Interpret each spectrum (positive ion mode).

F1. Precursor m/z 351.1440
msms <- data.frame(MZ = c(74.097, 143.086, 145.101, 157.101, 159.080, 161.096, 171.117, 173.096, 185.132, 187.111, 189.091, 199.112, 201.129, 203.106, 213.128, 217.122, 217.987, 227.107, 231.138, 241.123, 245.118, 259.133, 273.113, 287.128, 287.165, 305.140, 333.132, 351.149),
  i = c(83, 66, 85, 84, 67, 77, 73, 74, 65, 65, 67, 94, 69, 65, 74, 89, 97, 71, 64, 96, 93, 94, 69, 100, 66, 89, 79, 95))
Ion C18H23O7+, likely [M+H]+ of C18H22O7; structure open. It comes off at 5.0 min.
Chance of each structure for C18H22O7 [M+H]+: 0.10 CCc1oc(=O)cc2c1CC1OC(=O)C3(C)C(O)C(O)C(O)C2(C)C13 | 0.04 CC1C(=O)OC2CC34C5CC(C(C)(C)C)C3C(=O)OC4(C(=O)O5)C21O | 0.86 none of these
Peaks: 143.086 C11H11+ | 145.101 C11H13+ | 157.101 C12H13+ (C6H10O7 lost) | 159.080 C11H11O+ (C7H12O6 lost) | 161.096 C11H13O+ (C7H10O6 lost) | 171.117 C13H15+ (C5H8O7 lost) | 173.096 C12H13O+ (C6H10O6 lost) | 185.132 C14H17+ (C4H6O7 lost) | 189.091 C12H13O2+ (C6H10O5 lost) | 199.112 C14H15O+ (C4H8O6 lost) | 201.129 C14H17O+ (C4H6O6 lost) | 203.106 C13H15O2+ (C5H8O5 lost) | 213.128 C15H17O+ (C3H6O6 lost) | 217.122 C14H17O2+ (C4H6O5 lost) | 227.107 C15H15O2+ (C3H8O5 lost) | 231.138 C15H19O2+ (C3H4O5 lost) | 241.123 C16H17O2+ (C2H6O5 lost) | 245.118 C15H17O3+ (C3H6O4 lost) | 259.133 C16H19O3+ (C2H4O4 lost) | 273.113 C16H17O4+ (C2H6O3 lost) | 287.128 C17H19O4+ (CH2O2 + H2O lost) | 305.140 C17H21O5+ (CH2O2 lost) | 351.149 C18H23O7+ (precursor)

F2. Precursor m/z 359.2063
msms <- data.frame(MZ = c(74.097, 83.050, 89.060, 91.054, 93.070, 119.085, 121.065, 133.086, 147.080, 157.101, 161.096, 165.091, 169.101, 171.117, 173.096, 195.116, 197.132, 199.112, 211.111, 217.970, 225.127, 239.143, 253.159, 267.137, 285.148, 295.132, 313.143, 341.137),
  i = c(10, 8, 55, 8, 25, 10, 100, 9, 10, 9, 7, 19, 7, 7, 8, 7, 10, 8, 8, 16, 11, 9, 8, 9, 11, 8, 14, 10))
Ion C18H31O7+, likely [M+H]+ of C18H30O7; structure open. It comes off at 5.9 min.
Chance of each structure for C18H30O7 [M+H]+: 0.44 OCCOCCOCCOCCOCCOCCOc1ccccc1 | 0.56 none of these
Peaks: 83.050 C5H7O+ | 89.060 C4H9O2+ | 91.054 C7H7+ | 93.070 C7H9+ | 119.085 C9H11+ | 121.065 C8H9O+ | 133.086 C6H13O3+ | 147.080 C10H11O+ | 157.101 C12H13+ | 161.096 C11H13O+ (C7H18O6 lost) | 165.091 C10H13O2+ (C8H18O5 lost) | 169.101 C13H13+ (C5H18O7 lost) | 171.117 C13H15+ (C5H16O7 lost) | 173.096 C12H13O+ (C6H18O6 lost) | 197.132 C15H17+ (C3H14O7 lost) | 225.127 C16H17O+ (C2H14O6 lost)

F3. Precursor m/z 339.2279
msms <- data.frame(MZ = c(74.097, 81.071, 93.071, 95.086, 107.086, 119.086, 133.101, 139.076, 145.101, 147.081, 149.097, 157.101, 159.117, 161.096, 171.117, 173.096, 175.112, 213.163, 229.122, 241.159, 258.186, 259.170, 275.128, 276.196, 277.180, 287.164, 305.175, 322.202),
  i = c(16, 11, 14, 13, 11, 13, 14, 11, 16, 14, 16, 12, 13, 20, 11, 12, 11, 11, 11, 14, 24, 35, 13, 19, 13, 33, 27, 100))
The ion is C18H31N2O4+. It comes off at 5.3 min.
Peaks: 74.097 C4H12N+ | 81.071 C6H9+ | 93.071 C7H9+ | 95.086 C7H11+ | 107.086 C8H11+ | 119.086 C9H11+ | 133.101 C10H13+ | 139.076 C8H11O2+ | 145.101 C11H13+ (C7H18N2O4 lost) | 147.081 C10H11O+ (C8H20N2O3 lost) | 149.097 C10H13O+ (C8H18N2O3 lost) | 157.101 C12H13+ (C6H18N2O4 lost) | 159.117 C12H15+ (C6H16N2O4 lost) | 161.096 C11H13O+ (C7H18N2O3 lost) | 171.117 C13H15+ (C5H16N2O4 lost) | 173.096 C12H13O+ (C6H18N2O3 lost) | 175.112 C12H15O+ (C6H16N2O3 lost) | 229.122 C15H17O2+ (C3H14N2O2 lost) | 241.159 C17H21O+ (CH10N2O3 lost) | 258.186 C17H24NO+ (CH7NO3 lost) | 259.170 C17H23O2+ (CH8N2O2 lost) | 276.196 C17H26NO2+ (CH5NO2 lost) | 277.180 C17H25O3+ (CH6N2O lost) | 322.202 C18H28NO4+ (NH3 lost)

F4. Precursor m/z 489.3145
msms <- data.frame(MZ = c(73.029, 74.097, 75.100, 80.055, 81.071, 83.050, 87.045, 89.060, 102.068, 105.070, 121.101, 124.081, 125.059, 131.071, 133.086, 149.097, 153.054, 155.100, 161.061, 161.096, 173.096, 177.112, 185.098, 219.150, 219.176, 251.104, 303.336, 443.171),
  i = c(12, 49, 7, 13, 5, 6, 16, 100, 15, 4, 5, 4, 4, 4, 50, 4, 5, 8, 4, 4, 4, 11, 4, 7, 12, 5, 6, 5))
Ion C22H46N2NaO8+, likely [2M+Na]+ of C11H23NO4; structure open. Likely class: Carboxylic acids and derivatives. Another ion of the same compound would help confirm this. It comes off at 4.8 min.
Peaks: 73.029 C3H5O2+ | 74.097 C4H12N+ | 81.071 C6H9+ | 83.050 C5H7O+ | 87.045 C4H7O2+ | 89.060 C4H9O2+ | 105.070 C8H9+ | 121.101 C9H13+ | 125.059 C7H9O2+ | 131.071 C6H11O3+ | 133.086 C6H13O3+ | 149.097 C10H13O+ | 153.054 C8H9O3+ | 161.061 C10H9O2+ | 161.096 C11H13O+ | 173.096 C12H13O+ | 177.112 C8H17O4+ | 219.150 C13H19N2O+

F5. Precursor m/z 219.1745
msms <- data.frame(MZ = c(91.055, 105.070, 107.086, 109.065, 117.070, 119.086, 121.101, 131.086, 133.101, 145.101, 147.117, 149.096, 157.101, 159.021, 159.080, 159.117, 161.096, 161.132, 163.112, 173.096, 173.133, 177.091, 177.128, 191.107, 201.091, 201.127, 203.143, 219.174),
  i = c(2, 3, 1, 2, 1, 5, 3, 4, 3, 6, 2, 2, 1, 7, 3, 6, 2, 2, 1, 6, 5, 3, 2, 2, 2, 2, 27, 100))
The ion is C15H23O+. It comes off at 5.2 min.
Peaks: 91.055 C7H7+ (C8H16O lost) | 105.070 C8H9+ (C7H14O lost) | 107.086 C8H11+ (C7H12O lost) | 109.065 C7H9O+ (C8H14 lost) | 117.070 C9H9+ (C6H14O lost) | 119.086 C9H11+ (C6H12O lost) | 121.101 C9H13+ (C6H10O lost) | 131.086 C10H11+ (C5H12O lost) | 133.101 C10H13+ (C5H10O lost) | 145.101 C11H13+ (C4H10O lost) | 147.117 C11H15+ (C4H8O lost) | 149.096 C10H13O+ (C5H10 lost) | 157.101 C12H13+ (C3H10O lost) | 159.117 C12H15+ (C3H8O lost) | 161.096 C11H13O+ (C4H10 lost) | 161.132 C12H17+ (C3H6O lost) | 163.112 C11H15O+ (C4H8 lost) | 173.133 C13H17+ (C2H6O lost) | 177.128 C12H17O+ (C3H6 lost) | 203.143 C14H19O+ (CH4 lost) | 219.174 C15H23O+ (precursor)

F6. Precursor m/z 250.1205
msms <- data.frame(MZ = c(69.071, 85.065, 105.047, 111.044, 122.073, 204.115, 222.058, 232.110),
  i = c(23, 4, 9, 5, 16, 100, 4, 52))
Ion C11H21ClNO3+, likely [M+H]+ of C11H20ClNO3; structure open. Likely class: Fatty Acyls. It comes off at 5.0 min.
Chance of each structure for C11H20ClNO3 [M+H]+: 0.21 O=C(O)CCCCC(=O)NCCCCCCl (in silico) | 0.79 none of these
Peaks: 69.071 C5H9+ (C6H12ClNO3 lost) | 85.065 C5H9O+ (C6H12ClNO2 lost) | 105.047 C5H10Cl+ (C6H11NO3 lost) | 111.044 C6H7O2+ (C5H14ClNO lost) | 122.073 C5H13ClN+ (C6H8O3 lost) | 204.115 C10H19ClNO+ (CH2O2 lost) | 232.110 C11H19ClNO2+ (H2O lost)

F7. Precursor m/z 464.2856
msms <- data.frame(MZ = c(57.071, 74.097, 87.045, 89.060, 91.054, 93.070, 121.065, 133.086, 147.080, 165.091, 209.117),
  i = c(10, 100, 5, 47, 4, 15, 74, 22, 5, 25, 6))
The ion is C22H42NO9+. Likely class: Phenol ethers. It comes off at 6.1 min.
Peaks: 57.071 C4H9+ | 87.045 C4H7O2+ | 89.060 C4H9O2+ | 91.054 C7H7+ | 93.070 C7H9+ | 121.065 C8H9O+ | 133.086 C6H13O3+ | 147.080 C10H11O+ | 165.091 C10H13O2+

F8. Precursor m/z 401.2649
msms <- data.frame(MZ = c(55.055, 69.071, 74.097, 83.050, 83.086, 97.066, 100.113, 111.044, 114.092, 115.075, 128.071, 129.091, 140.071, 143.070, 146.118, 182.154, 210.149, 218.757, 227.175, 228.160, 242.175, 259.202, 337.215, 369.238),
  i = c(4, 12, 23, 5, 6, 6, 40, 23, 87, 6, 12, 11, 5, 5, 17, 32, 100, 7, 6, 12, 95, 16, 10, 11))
Ion C20H37N2O6+, likely [M+H]+ of C20H36N2O6; structure open. Likely class: Fatty Acyls. It comes off at 5.7 min.
Chance of each structure for C20H36N2O6 [M+H]+: 0.24 COC(=O)CCCCC(=O)NCCCCCCNC(=O)CCCCC(=O)OC | 0.03 O=C(O)CCCCCC(=O)NCCCCCCNC(=O)CCCCCC(=O)O | 0.73 none of these
Peaks: 55.055 C4H7+ | 69.071 C5H9+ | 74.097 C4H12N+ | 83.050 C5H7O+ | 83.086 C6H11+ | 97.066 C6H9O+ | 100.113 C6H14N+ | 111.044 C6H7O2+ | 114.092 C6H12NO+ | 115.075 C6H11O2+ | 128.071 C6H10NO2+ | 129.091 C7H13O2+ | 140.071 C7H10NO2+ | 143.070 C7H11O3+ | 146.118 C7H16NO2+ | 182.154 C11H20NO+ | 210.149 C12H20NO2+ (C8H17NO4 lost) | 227.175 C12H23N2O2+ (C8H14O4 lost) | 228.160 C12H22NO3+ (C8H15NO3 lost) | 242.175 C13H24NO3+ (C7H13NO3 lost) | 259.202 C13H27N2O3+ (C7H10O3 lost) | 369.238 C19H33N2O5+ (CH4O lost)

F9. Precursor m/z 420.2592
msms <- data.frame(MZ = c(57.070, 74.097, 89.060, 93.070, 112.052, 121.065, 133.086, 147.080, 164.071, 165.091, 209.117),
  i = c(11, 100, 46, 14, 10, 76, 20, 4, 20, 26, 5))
The ion is C20H38NO8+. Likely class: Phenol ethers. It comes off at 6.0 min.
Peaks: 57.070 C4H9+ | 89.060 C4H9O2+ | 93.070 C7H9+ | 121.065 C8H9O+ | 133.086 C6H13O3+ | 147.080 C10H11O+ | 164.071 C9H10NO2+ | 165.091 C10H13O2+ | 209.117 C12H17O3+

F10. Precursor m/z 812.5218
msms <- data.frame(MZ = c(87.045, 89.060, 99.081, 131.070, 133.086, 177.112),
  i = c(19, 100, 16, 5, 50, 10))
Ion C36H78NO18+, likely [M+NH4]+ of C36H74O18; structure open. Likely class: Organooxygen compounds. It comes off at 5.2 min.
Chance of each structure for C36H74O18 [M+NH4]+: 0.30 CCC(COCCOCCOCCOCCOCCO)(COCCOCCOCCOCCOCCO)COCCOCCOCCOCCOCCO | 0.05 CCC(COCCOCCOCCOCCO)(COCCOCCOCCOCCO)COCCOCCOCCOCCOCCOCCOCCO (in silico) | 0.04 CCC(CO)(COCCOCCOCCOCCOCCOCCOCCO)COCCOCCOCCOCCOCCOCCOCCOCCO (in silico) | 0.61 none of these
Peaks: 87.045 C4H7O2+ | 89.060 C4H9O2+ | 99.081 C6H11O+ | 131.070 C6H11O3+ | 133.086 C6H13O3+ | 177.112 C8H17O4+

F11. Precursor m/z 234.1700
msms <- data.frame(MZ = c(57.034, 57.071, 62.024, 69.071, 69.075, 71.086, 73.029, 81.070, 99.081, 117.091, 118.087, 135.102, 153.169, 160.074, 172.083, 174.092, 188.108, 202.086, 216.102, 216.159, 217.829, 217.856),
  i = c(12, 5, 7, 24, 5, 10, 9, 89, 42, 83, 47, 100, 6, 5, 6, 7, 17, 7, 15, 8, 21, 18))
Ion C11H24NO4+, likely [M+H]+ of C11H23NO4; structure open. Likely class: Carboxylic acids and derivatives. It comes off at 4.8 min.
Chance of each structure for C11H23NO4 [M+H]+: 0.35 2,2-bis(hydroxymethyl)butyl N-butylcarbamate, CCCCNC(=O)OCC(CC)(CO)CO | 0.65 none of these
Peaks: 57.034 C3H5O+ (C8H19NO3 lost) | 57.071 C4H9+ (C7H15NO4 lost) | 62.024 CH4NO2+ (C10H20O2 lost) | 69.071 C5H9+ (C6H15NO4 lost) | 71.086 C5H11+ (C6H13NO4 lost) | 73.029 C3H5O2+ (C8H19NO2 lost) | 81.070 C6H9+ (C5H15NO4 lost) | 99.081 C6H11O+ (C5H13NO3 lost) | 117.091 C6H13O2+ (C5H11NO2 lost) | 118.087 C5H12NO2+ (C6H12O2 lost) | 135.102 C6H15O3+ (C5H9NO lost) | 216.159 C11H22NO3+ (H2O lost)

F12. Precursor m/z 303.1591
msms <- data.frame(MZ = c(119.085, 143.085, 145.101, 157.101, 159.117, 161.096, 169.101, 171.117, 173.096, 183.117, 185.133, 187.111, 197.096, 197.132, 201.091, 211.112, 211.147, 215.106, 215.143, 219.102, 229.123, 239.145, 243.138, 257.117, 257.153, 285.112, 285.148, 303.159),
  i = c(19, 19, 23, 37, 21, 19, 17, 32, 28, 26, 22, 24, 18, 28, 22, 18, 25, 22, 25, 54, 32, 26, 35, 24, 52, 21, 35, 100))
The ion is C18H23O4+. It comes off at 6.0 min.
Peaks: 119.085 C9H11+ (C9H12O4 lost) | 143.085 C11H11+ (C7H12O4 lost) | 145.101 C11H13+ (C7H10O4 lost) | 157.101 C12H13+ (C6H10O4 lost) | 159.117 C12H15+ (C6H8O4 lost) | 161.096 C11H13O+ (C7H10O3 lost) | 169.101 C13H13+ (C5H10O4 lost) | 171.117 C13H15+ (C5H8O4 lost) | 173.096 C12H13O+ (C6H10O3 lost) | 183.117 C14H15+ (C4H8O4 lost) | 185.133 C14H17+ (C4H6O4 lost) | 197.096 C14H13O+ (C4H10O3 lost) | 197.132 C15H17+ (C3H6O4 lost) | 201.091 C13H13O2+ (C5H10O2 lost) | 211.112 C15H15O+ (C3H8O3 lost) | 215.143 C15H19O+ (C3H4O3 lost) | 219.102 C13H15O3+ (C5H8O lost) | 229.123 C15H17O2+ (C3H6O2 lost) | 243.138 C16H19O2+ (C2H4O2 lost) | 285.148 C18H21O3+ (H2O lost) | 303.159 C18H23O4+ (precursor)

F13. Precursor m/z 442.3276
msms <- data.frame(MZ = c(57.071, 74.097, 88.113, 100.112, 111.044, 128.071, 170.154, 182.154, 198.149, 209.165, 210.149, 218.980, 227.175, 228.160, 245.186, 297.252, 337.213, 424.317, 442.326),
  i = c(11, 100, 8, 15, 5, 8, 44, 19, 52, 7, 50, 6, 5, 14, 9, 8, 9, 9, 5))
Ion C23H44N3O5+, likely [M+H]+ of C23H43N3O5; structure open. It comes off at 5.8 min.
Peaks: 57.071 C4H9+ | 74.097 C4H12N+ | 88.113 C5H14N+ | 100.112 C6H14N+ | 111.044 C6H7O2+ | 128.071 C6H10NO2+ | 170.154 C10H20NO+ | 182.154 C11H20NO+ | 198.149 C11H20NO2+ | 209.165 C12H21N2O+ | 210.149 C12H20NO2+ | 228.160 C12H22NO3+ | 424.317 C23H42N3O4+ (H2O lost) | 442.326 C23H44N3O5+ (precursor)

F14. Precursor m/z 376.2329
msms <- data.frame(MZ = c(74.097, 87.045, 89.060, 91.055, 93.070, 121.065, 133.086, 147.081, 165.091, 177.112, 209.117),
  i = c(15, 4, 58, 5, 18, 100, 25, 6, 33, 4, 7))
The ion is C18H34NO7+. Likely class: Phenol ethers. It comes off at 5.8 min.
Peaks: 87.045 C4H7O2+ | 89.060 C4H9O2+ | 91.055 C7H7+ | 93.070 C7H9+ | 121.065 C8H9O+ | 133.086 C6H13O3+ | 147.081 C10H11O+ | 165.091 C10H13O2+ | 177.112 C8H17O4+ (C10H17NO3 lost)

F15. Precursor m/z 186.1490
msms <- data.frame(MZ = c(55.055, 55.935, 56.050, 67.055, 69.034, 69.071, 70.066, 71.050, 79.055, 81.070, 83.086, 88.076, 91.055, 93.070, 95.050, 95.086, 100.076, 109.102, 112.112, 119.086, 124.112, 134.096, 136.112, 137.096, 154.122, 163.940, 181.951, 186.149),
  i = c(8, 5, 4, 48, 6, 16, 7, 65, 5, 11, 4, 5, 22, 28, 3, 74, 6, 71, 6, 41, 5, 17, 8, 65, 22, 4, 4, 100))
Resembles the [M+H]+ spectrum of gabapentin (NCC1(CC(=O)O)CCCCC1, m/z 172.1332); the precursor differs by +CH2. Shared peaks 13, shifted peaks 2. So [M+H]+ of C10H19NO2. The formula is firmer than the structure. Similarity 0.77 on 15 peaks. It comes off at 5.0 min.
Peaks: 55.055 C4H7+ (C6H13NO2 lost) | 67.055 C5H7+ (C5H13NO2 lost) | 69.034 C4H5O+ (C6H15NO lost) | 69.071 C5H9+ (C5H11NO2 lost) | 71.050 C4H7O+ (C6H13NO lost) | 79.055 C6H7+ (C4H13NO2 lost) | 81.070 C6H9+ (C4H11NO2 lost) | 83.086 C6H11+ (C4H9NO2 lost) | 91.055 C7H7+ (C3H13NO2 lost) | 93.070 C7H9+ (C3H11NO2 lost) | 95.086 C7H11+ (C3H9NO2 lost) | 109.102 C8H13+ (C2H7NO2 lost) | 112.112 C7H14N+ (C3H6O2 lost) | 119.086 C9H11+ (CH9NO2 lost) | 124.112 C8H14N+ (C2H6O2 lost) | 136.112 C9H14N+ (CH6O2 lost) | 137.096 C9H13O+ (CH7NO lost) | 154.122 C9H16NO+ (CH4O lost) | 186.149 C10H20NO2+ (precursor)

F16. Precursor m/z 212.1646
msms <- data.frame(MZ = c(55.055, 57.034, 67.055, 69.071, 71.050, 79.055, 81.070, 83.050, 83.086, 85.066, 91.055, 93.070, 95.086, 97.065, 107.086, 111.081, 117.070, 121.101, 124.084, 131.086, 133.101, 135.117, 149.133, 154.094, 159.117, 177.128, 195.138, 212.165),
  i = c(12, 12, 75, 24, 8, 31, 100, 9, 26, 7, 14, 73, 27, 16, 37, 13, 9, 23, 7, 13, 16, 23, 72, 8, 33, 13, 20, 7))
The ion is C12H22NO2+. It comes off at 6.1 min.
Peaks: 55.055 C4H7+ (C8H15NO2 lost) | 57.034 C3H5O+ (C9H17NO lost) | 67.055 C5H7+ (C7H15NO2 lost) | 69.071 C5H9+ (C7H13NO2 lost) | 71.050 C4H7O+ (C8H15NO lost) | 79.055 C6H7+ (C6H15NO2 lost) | 81.070 C6H9+ (C6H13NO2 lost) | 83.050 C5H7O+ (C7H15NO lost) | 83.086 C6H11+ (C6H11NO2 lost) | 85.066 C5H9O+ (C7H13NO lost) | 91.055 C7H7+ (C5H15NO2 lost) | 93.070 C7H9+ (C5H13NO2 lost) | 95.086 C7H11+ (C5H11NO2 lost) | 97.065 C6H9O+ (C6H13NO lost) | 107.086 C8H11+ (C4H11NO2 lost) | 111.081 C7H11O+ (C5H11NO lost) | 117.070 C9H9+ (C3H13NO2 lost) | 121.101 C9H13+ (C3H9NO2 lost) | 131.086 C10H11+ (C2H11NO2 lost) | 133.101 C10H13+ (C2H9NO2 lost) | 135.117 C10H15+ (C2H7NO2 lost) | 149.133 C11H17+ (CH5NO2 lost) | 159.117 C12H15+ (2 H2O + NH3 lost) | 177.128 C12H17O+ (H2O + NH3 lost) | 195.138 C12H19O2+ (NH3 lost) | 212.165 C12H22NO2+ (precursor)

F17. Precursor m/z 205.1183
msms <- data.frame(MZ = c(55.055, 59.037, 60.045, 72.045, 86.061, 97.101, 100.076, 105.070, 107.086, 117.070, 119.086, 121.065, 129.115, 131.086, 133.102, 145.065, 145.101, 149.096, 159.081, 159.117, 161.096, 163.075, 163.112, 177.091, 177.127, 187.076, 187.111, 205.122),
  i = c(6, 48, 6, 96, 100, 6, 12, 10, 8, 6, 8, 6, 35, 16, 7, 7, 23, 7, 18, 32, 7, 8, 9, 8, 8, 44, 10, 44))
Ion C8H17N2O4+, likely [M+H]+ of C8H16N2O4; structure open. It comes off at 5.8 min.
Chance of each structure for C8H16N2O4 [M+H]+: 0.37 (8-amino-8-oxooctyl) nitrate, NC(=O)CCCCCCCO[N+](=O)[O-] | 0.63 none of these
Peaks: 55.055 C4H7+ (C4H10N2O4 lost) | 60.045 C2H6NO+ (C6H11NO3 lost) | 72.045 C3H6NO+ (C5H11NO3 lost) | 86.061 C4H8NO+ (C4H9NO3 lost) | 97.101 C7H13+ (CH4N2O4 lost) | 100.076 C5H10NO+ (C3H7NO3 lost)

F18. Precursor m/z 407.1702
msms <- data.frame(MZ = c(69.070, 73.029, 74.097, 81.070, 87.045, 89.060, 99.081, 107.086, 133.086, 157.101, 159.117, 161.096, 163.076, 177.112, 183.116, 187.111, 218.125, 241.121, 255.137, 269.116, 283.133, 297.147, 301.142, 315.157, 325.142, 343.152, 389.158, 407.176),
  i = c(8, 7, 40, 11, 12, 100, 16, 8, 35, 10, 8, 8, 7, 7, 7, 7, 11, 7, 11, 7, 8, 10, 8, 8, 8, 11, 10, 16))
Ion C21H27O8+, likely [M+H]+ of C21H26O8; structure open. It comes off at 5.2 min.
Peaks: 69.070 C5H9+ | 73.029 C3H5O2+ | 81.070 C6H9+ | 87.045 C4H7O2+ | 89.060 C4H9O2+ | 99.081 C6H11O+ | 107.086 C8H11+ | 133.086 C6H13O3+ | 157.101 C12H13+ | 159.117 C12H15+ | 161.096 C11H13O+ | 163.076 C10H11O2+ | 177.112 C8H17O4+ | 283.133 C18H19O3+ (C3H8O5 lost) | 407.176 C21H27O8+ (precursor)

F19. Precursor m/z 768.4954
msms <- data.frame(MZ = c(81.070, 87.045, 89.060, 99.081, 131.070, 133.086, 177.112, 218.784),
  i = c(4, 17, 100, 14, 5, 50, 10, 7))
Ion C34H74NO17+, likely [M+NH4]+ of C34H70O17; structure open. Likely class: Organooxygen compounds. It comes off at 5.2 min.
Chance of each structure for C34H70O17 [M+NH4]+: 0.07 CCC(CO)(COCCOCCOCCOCCOCCOCCOCCO)COCCOCCOCCOCCOCCOCCOCCO (in silico) | 0.04 CCC(COCCOCCOCCOCCO)(COCCOCCOCCOCCOCCO)COCCOCCOCCOCCOCCO (in silico) | 0.89 none of these
Peaks: 81.070 C6H9+ | 87.045 C4H7O2+ | 89.060 C4H9O2+ | 99.081 C6H11O+ | 131.070 C6H11O3+ | 133.086 C6H13O3+ | 177.112 C8H17O4+

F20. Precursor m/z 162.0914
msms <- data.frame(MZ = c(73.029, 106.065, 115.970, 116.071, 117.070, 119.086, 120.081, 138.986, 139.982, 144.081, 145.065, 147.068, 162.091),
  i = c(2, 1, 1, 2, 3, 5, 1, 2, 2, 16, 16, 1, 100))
The ion is C10H12NO+. It comes off at 4.9 min.
Peaks: 106.065 C7H8N+ (C3H4O lost) | 117.070 C9H9+ (CH3NO lost) | 119.086 C9H11+ (HNCO lost) | 120.081 C8H10N+ (C2H2O lost) | 144.081 C10H10N+ (H2O lost) | 145.065 C10H9O+ (NH3 lost) | 162.091 C10H12NO+ (precursor)

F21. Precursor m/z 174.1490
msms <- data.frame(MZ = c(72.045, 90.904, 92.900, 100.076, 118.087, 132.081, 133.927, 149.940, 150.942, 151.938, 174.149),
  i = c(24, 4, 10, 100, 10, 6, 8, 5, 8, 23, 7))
Ion C9H20NO2+, likely [M+H]+ of C9H19NO2; structure open. It comes off at 4.7 min.
Peaks: 72.045 C3H6NO+ (C6H14O lost) | 100.076 C5H10NO+ (C4H10O lost) | 118.087 C5H12NO2+ (C4H8 lost) | 174.149 C9H20NO2+ (precursor)

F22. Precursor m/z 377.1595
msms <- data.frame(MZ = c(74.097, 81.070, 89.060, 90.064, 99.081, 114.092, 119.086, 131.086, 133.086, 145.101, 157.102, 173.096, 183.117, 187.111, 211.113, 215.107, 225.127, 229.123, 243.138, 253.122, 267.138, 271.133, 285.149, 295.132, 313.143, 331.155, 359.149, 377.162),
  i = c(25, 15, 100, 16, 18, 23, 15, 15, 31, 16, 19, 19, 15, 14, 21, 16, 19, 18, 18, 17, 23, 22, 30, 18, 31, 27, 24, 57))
Ion C20H25O7+, likely [M+H]+ of C20H24O7; structure open. It comes off at 5.1 min.
Peaks: 81.070 C6H9+ | 89.060 C4H9O2+ | 99.081 C6H11O+ | 119.086 C9H11+ | 131.086 C10H11+ | 133.086 C6H13O3+ | 145.101 C11H13+ | 157.102 C12H13+ | 173.096 C12H13O+ | 183.117 C14H15+ (C6H10O7 lost) | 211.113 C15H15O+ (C5H10O6 lost) | 215.107 C14H15O2+ (C6H10O5 lost) | 225.127 C16H17O+ (C4H8O6 lost) | 229.123 C15H17O2+ (C5H8O5 lost) | 267.138 C18H19O2+ (C2H6O5 lost) | 271.133 C17H19O3+ (C3H6O4 lost) | 285.149 C18H21O3+ (C2H4O4 lost) | 331.155 C19H23O5+ (CH2O2 lost) | 359.149 C20H23O6+ (H2O lost) | 377.162 C20H25O7+ (precursor)

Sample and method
Source given for the study: environmental samples
Mass spectrometer: Q Exactive
Material: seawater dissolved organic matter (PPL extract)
Depth: 125m
Method: LC-MS/MS positive mode, Q Exactive
Time: start (T0)
Setting: shipboard incubation experiment
Study: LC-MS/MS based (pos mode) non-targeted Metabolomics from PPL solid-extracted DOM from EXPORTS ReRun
